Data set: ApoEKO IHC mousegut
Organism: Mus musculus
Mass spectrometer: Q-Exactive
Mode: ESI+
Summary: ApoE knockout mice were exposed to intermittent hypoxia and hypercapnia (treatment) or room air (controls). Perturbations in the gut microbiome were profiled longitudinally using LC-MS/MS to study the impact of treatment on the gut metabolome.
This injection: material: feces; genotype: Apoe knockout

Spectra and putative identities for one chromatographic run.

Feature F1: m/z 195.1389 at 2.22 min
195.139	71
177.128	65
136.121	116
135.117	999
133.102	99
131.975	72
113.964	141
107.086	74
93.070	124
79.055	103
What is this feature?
The ion is C12H19O2+.
Peak formulas, by exact mass: m/z 195.139 precursor | m/z 177.128 C12H17O+ loss of H2O | m/z 135.117 C10H15+ loss of C2H4O2 | m/z 133.102 C10H13+ loss of C2H6O2 | m/z 107.086 C8H11+ loss of C4H8O2 | m/z 93.070 C7H9+ loss of C5H10O2 | m/z 79.055 C6H7+ loss of C6H12O2

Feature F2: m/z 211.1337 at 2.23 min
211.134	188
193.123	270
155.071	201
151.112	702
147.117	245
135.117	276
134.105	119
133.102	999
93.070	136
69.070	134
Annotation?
Neutral formula C12H18O3 ([M+H]+); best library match Jasmonic acid, SMILES CCC=CCC1C(=O)CCC1CC(=O)O.
Peak formulas, by exact mass: m/z 211.134 precursor | m/z 193.123 C12H17O2+ loss of H2O | m/z 155.071 C8H11O3+ from *CC1C(=O)CCC1CC(=O)O | m/z 151.112 C10H15O+ from *C1CCC(=O)C1CC=CCC | m/z 147.117 C11H15+ loss of CH2O2 + H2O | m/z 133.102 C10H13+ loss of C2H6O3 | m/z 93.070 C7H9+ loss of C5H10O3 | m/z 69.070 C5H9+ from *CC=CCC

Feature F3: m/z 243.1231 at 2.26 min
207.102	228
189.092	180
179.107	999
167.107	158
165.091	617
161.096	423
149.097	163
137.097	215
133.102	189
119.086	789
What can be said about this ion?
Precursor ion composition C12H19O5+; no structure assigned.
Peak formulas, by exact mass: m/z 207.102 C12H15O3+ loss of 2 H2O | m/z 189.092 C12H13O2+ loss of 3 H2O | m/z 179.107 C11H15O2+ loss of CH2O2 + H2O | m/z 167.107 C10H15O2+ loss of C2H4O3 | m/z 165.091 C10H13O2+ loss of C2H6O3 | m/z 161.096 C11H13O+ loss of CH6O4 | m/z 149.097 C10H13O+ loss of C2H6O4 | m/z 137.097 C9H13O+ loss of C3H6O4 | m/z 133.102 C10H13+ loss of C2H6O5 | m/z 119.086 C9H11+ loss of C3H8O5

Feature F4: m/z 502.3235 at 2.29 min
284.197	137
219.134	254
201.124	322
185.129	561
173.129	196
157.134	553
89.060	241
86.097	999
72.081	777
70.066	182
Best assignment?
Likely formula C23H43N5O7 ([M+H]+, ion C23H44N5O7+).
Peak formulas, by exact mass: m/z 284.197 C14H26N3O3+ | m/z 219.134 C9H19N2O4+ | m/z 201.124 C9H17N2O3+ | m/z 185.129 C9H17N2O2+ | m/z 173.129 C8H17N2O2+ | m/z 157.134 C8H17N2O+ | m/z 89.060 C4H9O2+ | m/z 86.097 C5H12N+ | m/z 72.081 C4H10N+ | m/z 70.066 C4H8N+

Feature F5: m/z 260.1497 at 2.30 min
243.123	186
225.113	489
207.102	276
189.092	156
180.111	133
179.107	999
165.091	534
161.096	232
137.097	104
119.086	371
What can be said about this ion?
The ion is C12H22NO5+.
Peak formulas, by exact mass: m/z 243.123 C12H19O5+ loss of NH3 | m/z 225.113 C12H17O4+ loss of H2O + NH3 | m/z 207.102 C12H15O3+ loss of 2 H2O + NH3 | m/z 189.092 C12H13O2+ loss of H9NO3 | m/z 179.107 C11H15O2+ loss of CH7NO3 | m/z 165.091 C10H13O2+ loss of C2H9NO3 | m/z 161.096 C11H13O+ loss of CH9NO4 | m/z 137.097 C9H13O+ loss of C3H9NO4 | m/z 119.086 C9H11+ loss of C3H11NO5

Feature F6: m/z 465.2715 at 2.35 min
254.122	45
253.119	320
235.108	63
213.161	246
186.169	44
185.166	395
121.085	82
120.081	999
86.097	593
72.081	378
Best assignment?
The ion is C23H37N4O6+.
Peak formulas, by exact mass: m/z 253.119 C12H17N2O4+ | m/z 235.108 C12H15N2O3+ | m/z 213.161 C11H21N2O2+ | m/z 185.166 C10H21N2O+ | m/z 120.081 C8H10N+ | m/z 86.097 C5H12N+ | m/z 72.081 C4H10N+

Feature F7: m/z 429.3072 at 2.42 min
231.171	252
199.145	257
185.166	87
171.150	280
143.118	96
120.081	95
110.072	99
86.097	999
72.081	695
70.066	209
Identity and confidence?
Likely formula C21H40N4O5 ([M+H]+, ion C21H41N4O5+).
Possible structures for C21H40N4O5 [M+H]+ (probability): CC(C)CC(NC(=O)C(NC(=O)C(N)C(C)C)C(C)C)C(=O)NC(C(=O)O)C(C)C (in silico) (0.09) | CCC(C)C(NC(=O)C(NC(=O)C(N)C(C)C)C(C)C)C(=O)NC(C(=O)O)C(C)C (in silico) (0.03) | something else (0.88)
Peak formulas, by exact mass: m/z 231.171 C11H23N2O3+ loss of C10H18N2O2 | m/z 199.145 C10H19N2O2+ | m/z 185.166 C10H21N2O+ | m/z 171.150 C9H19N2O+ | m/z 143.118 C7H15N2O+ | m/z 120.081 C8H10N+ | m/z 110.072 C5H8N3+ | m/z 86.097 C5H12N+ | m/z 72.081 C4H10N+ | m/z 70.066 C4H8N+

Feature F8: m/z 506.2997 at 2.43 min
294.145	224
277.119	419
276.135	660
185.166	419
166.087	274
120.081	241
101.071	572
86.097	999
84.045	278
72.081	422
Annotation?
Likely formula C25H39N5O6 ([M+H]+, ion C25H40N5O6+).
Possible structures for C25H39N5O6 [M+H]+ (probability): CCC(C)C(N)C(=O)NC(C(=O)NC(CCC(N)=O)C(=O)NC(Cc1ccccc1)C(=O)O)C(C)C (in silico) (0.20) | something else (0.80)
Peak formulas, by exact mass: m/z 294.145 C14H20N3O4+ | m/z 277.119 C14H17N2O4+ | m/z 276.135 C14H18N3O3+ | m/z 185.166 C10H21N2O+ | m/z 166.087 C9H12NO2+ | m/z 120.081 C8H10N+ | m/z 101.071 C4H9N2O+ | m/z 86.097 C5H12N+ | m/z 84.045 C4H6NO+ | m/z 72.081 C4H10N+

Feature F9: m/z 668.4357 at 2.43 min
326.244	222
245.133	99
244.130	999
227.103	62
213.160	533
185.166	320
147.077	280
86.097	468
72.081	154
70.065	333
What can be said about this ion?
Likely formula C32H57N7O8 ([M+H]+, ion C32H58N7O8+).
Peak formulas, by exact mass: m/z 326.244 C17H32N3O3+ | m/z 244.130 C10H18N3O4+ | m/z 227.103 C10H15N2O4+ | m/z 213.160 C11H21N2O2+ | m/z 185.166 C10H21N2O+ | m/z 147.077 C5H11N2O3+ | m/z 86.097 C5H12N+ | m/z 72.081 C4H10N+ | m/z 70.065 C4H8N+

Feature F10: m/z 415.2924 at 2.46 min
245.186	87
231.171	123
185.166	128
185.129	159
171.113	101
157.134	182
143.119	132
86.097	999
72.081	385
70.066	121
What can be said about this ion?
Likely formula C20H38N4O5 ([M+H]+, ion C20H39N4O5+).
Possible structures for C20H38N4O5 [M+H]+ (probability): CCC(C)C(NC(=O)C(NC(=O)C(NC(=O)C(C)N)C(C)CC)C(C)C)C(=O)O (in silico) (0.07) | CCC(C)C(NC(=O)C(C)N)C(=O)NC(C(=O)NC(CC(C)C)C(=O)O)C(C)C (in silico) (0.03) | something else (0.90)
Peak formulas, by exact mass: m/z 245.186 C12H25N2O3+ loss of C8H14N2O2 | m/z 231.171 C11H23N2O3+ loss of C9H16N2O2 | m/z 185.166 C10H21N2O+ | m/z 185.129 C9H17N2O2+ | m/z 171.113 C8H15N2O2+ | m/z 157.134 C8H17N2O+ | m/z 143.119 C7H15N2O+ | m/z 86.097 C5H12N+ | m/z 72.081 C4H10N+ | m/z 70.066 C4H8N+

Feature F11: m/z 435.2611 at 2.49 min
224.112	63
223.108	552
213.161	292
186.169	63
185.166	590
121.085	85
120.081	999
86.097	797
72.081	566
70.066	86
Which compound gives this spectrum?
Likely formula C22H34N4O5 ([M+H]+, ion C22H35N4O5+). Class: Polypeptides.
Possible structures for C22H34N4O5 [M+H]+ (probability): CC(C)CC(NC(=O)C(N)C(C)C)C(=O)NC(Cc1ccccc1)C(=O)NCC(=O)O (in silico) (0.12) | CCC(C)C(NC(=O)C(N)C(C)C)C(=O)NC(Cc1ccccc1)C(=O)NCC(=O)O (in silico) (0.03) | something else (0.85)
Peak formulas, by exact mass: m/z 223.108 C11H15N2O3+ | m/z 213.161 C11H21N2O2+ | m/z 185.166 C10H21N2O+ | m/z 120.081 C8H10N+ | m/z 86.097 C5H12N+ | m/z 72.081 C4H10N+ | m/z 70.066 C4H8N+

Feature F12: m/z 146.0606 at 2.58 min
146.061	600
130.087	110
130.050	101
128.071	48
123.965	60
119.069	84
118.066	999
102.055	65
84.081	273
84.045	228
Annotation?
The ion is C9H8NO+. Class: Indoles and derivatives.
Peak formulas, by exact mass: m/z 146.061 precursor | m/z 118.066 C8H8N+ loss of CO

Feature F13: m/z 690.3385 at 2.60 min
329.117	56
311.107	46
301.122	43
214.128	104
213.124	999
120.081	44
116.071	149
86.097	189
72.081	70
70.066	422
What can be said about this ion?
The ion is C30H52N5O11S+.
Peak formulas, by exact mass: m/z 213.124 C10H17N2O3+ | m/z 120.081 C8H10N+ | m/z 116.071 C5H10NO2+ | m/z 86.097 C5H12N+ | m/z 72.081 C4H10N+ | m/z 70.066 C4H8N+

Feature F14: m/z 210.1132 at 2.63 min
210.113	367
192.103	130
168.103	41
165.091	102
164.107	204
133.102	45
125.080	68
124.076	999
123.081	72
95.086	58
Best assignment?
Likely formula C11H15NO3 ([M+H]+, ion C11H16NO3+).
Peak formulas, by exact mass: m/z 210.113 precursor | m/z 192.103 C11H14NO2+ loss of H2O | m/z 168.103 C9H14NO2+ loss of C2H2O | m/z 165.091 C10H13O2+ loss of CH3NO | m/z 164.107 C10H14NO+ loss of CH2O2 | m/z 133.102 C10H13+ loss of CH3NO3 | m/z 124.076 C7H10NO+ loss of C4H6O2 | m/z 123.081 C8H11O+ loss of C3H5NO2 | m/z 95.086 C7H11+ loss of C4H5NO3

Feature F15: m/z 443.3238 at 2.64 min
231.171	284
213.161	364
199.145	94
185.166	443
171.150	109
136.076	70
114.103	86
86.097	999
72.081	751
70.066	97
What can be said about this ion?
Likely formula C22H42N4O5 ([M+H]+, ion C22H43N4O5+).
Peak formulas, by exact mass: m/z 231.171 C11H23N2O3+ | m/z 213.161 C11H21N2O2+ | m/z 199.145 C10H19N2O2+ | m/z 185.166 C10H21N2O+ | m/z 171.150 C9H19N2O+ | m/z 136.076 C8H10NO+ | m/z 114.103 C5H12N3+ | m/z 86.097 C5H12N+ | m/z 72.081 C4H10N+ | m/z 70.066 C4H8N+

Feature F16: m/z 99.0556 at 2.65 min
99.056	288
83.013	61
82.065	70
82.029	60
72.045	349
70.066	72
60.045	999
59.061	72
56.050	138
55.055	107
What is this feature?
The ion is C4H7N2O+.
Peak formulas, by exact mass: m/z 99.056 precursor | m/z 82.029 C4H4NO+ loss of NH3 | m/z 72.045 C3H6NO+ loss of HCN | m/z 60.045 C2H6NO+ loss of C2HN | m/z 56.050 C3H6N+ loss of HNCO

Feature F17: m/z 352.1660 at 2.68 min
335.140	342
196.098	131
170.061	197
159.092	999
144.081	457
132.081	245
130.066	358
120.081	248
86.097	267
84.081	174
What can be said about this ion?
[M+H]+ of C20H21N3O3. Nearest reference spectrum Trp-Phe, NC(Cc1c[nH]c2ccccc12)C(=O)NC(Cc1ccccc1)C(=O)O; the fit is partial, so an isomer is as likely.
Peak formulas, by exact mass: m/z 335.140 C20H19N2O3+ loss of NH3 | m/z 170.061 C11H8NO+ loss of C9H14N2O2 | m/z 159.092 C10H11N2+ loss of C10H11NO3 | m/z 144.081 C10H10N+ | m/z 132.081 C9H10N+ | m/z 130.066 C9H8N+ | m/z 120.081 C8H10N+

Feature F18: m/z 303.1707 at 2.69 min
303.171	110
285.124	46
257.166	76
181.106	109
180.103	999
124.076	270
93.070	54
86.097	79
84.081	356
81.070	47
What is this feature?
Best ion formula, uncertain: C17H23N2O3+.
Peak formulas, by exact mass: m/z 303.171 precursor | m/z 257.166 C16H21N2O+ loss of CH2O2 | m/z 180.103 C10H14NO2+ loss of C7H9NO | m/z 124.076 C7H10NO+ loss of C10H13NO2 | m/z 93.070 C7H9+ | m/z 86.097 C5H12N+ | m/z 84.081 C5H10N+ | m/z 81.070 C6H9+

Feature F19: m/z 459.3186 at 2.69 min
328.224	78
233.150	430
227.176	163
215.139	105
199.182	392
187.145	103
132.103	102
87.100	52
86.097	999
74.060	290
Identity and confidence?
Likely formula C22H42N4O6 ([M+H]+, ion C22H43N4O6+).
Peak formulas, by exact mass: m/z 328.224 C16H30N3O4+ loss of C6H13NO2 | m/z 233.150 C10H21N2O4+ | m/z 227.176 C12H23N2O2+ | m/z 215.139 C10H19N2O3+ | m/z 199.182 C11H23N2O+ | m/z 187.145 C9H19N2O2+ | m/z 132.103 C6H14NO2+ | m/z 86.097 C5H12N+ | m/z 74.060 C3H8NO+

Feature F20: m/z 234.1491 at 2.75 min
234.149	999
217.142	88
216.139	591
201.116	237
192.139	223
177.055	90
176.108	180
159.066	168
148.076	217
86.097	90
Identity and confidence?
The ion is C14H20NO2+.
Peak formulas, by exact mass: m/z 234.149 precursor | m/z 216.139 C14H18NO+ loss of H2O | m/z 201.116 C13H15NO+• | m/z 192.139 C12H18NO+ loss of C2H2O | m/z 176.108 C11H14NO+ loss of C3H6O | m/z 148.076 C9H10NO+ loss of C5H10O | m/z 86.097 C5H12N+ loss of C9H8O2
